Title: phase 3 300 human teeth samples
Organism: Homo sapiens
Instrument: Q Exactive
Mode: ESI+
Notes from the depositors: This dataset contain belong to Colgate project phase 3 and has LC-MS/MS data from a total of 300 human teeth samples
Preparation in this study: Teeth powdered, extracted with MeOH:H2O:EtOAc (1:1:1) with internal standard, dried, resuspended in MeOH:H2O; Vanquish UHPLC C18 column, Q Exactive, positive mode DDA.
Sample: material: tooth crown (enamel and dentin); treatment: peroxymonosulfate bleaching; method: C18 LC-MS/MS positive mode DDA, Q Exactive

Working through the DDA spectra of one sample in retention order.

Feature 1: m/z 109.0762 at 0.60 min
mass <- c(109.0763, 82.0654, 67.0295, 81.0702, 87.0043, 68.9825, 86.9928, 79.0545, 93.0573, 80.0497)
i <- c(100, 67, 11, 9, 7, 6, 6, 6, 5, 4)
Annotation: Peaks explained: 82.0654 C5H8N+, 67.0295 C3H3N2+. Ion C6H9N2+, likely [M+H]+ of C6H8N2; structure open. Confidence 0.99.
Structure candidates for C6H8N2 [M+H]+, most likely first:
Adiponitrile, N#CCCCCC#N (12%)
something else (88%)

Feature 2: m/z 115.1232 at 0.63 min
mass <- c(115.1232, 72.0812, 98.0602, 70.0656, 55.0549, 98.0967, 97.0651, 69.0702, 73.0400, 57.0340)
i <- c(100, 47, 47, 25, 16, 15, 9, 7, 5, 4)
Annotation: Fragment formulas: 72.0812 C4H10N+, 70.0656 C4H8N+, 55.0549 C4H7+. Ion formula C6H15N2+; adduct and structure open. Confidence 1.00.

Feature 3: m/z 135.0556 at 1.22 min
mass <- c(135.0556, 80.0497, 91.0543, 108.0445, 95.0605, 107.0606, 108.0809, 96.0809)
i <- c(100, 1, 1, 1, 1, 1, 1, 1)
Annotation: Assigned ions: 108.0445 C6H6NO+, 107.0606 C6H7N2+, 80.0497 C5H6N+. Ion formula C7H7N2O+; adduct and structure open. Confidence 0.96.

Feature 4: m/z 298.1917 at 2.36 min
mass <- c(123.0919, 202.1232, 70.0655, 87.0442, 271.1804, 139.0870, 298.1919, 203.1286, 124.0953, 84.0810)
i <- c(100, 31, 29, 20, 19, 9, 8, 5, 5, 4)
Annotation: Peaks explained: 271.1804 C17H23N2O+, 202.1232 C13H16NO+, 139.0870 C7H11N2O+, 70.0655 C4H8N+. Tentative composition C18H24N3O+. Confidence 0.85.

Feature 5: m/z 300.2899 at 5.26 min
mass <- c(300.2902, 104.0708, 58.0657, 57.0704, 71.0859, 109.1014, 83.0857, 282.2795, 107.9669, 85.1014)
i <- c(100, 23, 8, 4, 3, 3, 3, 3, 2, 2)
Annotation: Fragment formulas: 109.1014 C8H13+, 104.0708 C4H10NO2+, 83.0857 C6H11+, 71.0859 C5H11+, 58.0657 C3H8N+, 57.0704 C4H9+. Ion formula C18H38NO2+; adduct and structure open. Confidence 1.00.
Structure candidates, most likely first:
laurcetium, CCCCCCCCCCCC[N+](C)(C)CC(=O)OCC as [M]+ (6%)
carboxymethyl-dimethyl-tetradecylazanium, CCCCCCCCCCCCCC[N+](C)(C)CC(=O)O as [M+H]+ (4%)
something else (90%)

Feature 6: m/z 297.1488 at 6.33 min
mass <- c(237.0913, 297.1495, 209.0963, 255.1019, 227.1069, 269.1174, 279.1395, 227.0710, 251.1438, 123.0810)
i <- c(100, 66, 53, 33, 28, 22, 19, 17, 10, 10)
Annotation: Fragment formulas: 255.1019 C16H15O3+, 237.0913 C16H13O2+, 209.0963 C15H13O+. Ion formula C19H21O3+; adduct and structure open. Confidence 1.00.

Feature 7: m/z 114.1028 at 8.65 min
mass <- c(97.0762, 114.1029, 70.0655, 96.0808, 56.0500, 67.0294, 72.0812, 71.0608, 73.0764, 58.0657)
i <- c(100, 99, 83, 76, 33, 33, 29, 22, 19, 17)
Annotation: Fragment formulas: 97.0762 C5H9N2+, 73.0764 C3H9N2+, 72.0812 C4H10N+, 71.0608 C3H7N2+, 70.0655 C4H8N+, 56.0500 C3H6N+. Ion formula C5H12N3+; adduct and structure open. Confidence 1.00.

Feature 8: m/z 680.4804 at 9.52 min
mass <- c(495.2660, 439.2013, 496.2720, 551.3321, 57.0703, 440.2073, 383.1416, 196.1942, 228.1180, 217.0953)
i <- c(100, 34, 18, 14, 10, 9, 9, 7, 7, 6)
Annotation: Ion formula C42H67NO4P+; adduct and structure open. Another ion of the same compound would help confirm this. Confidence 0.93.
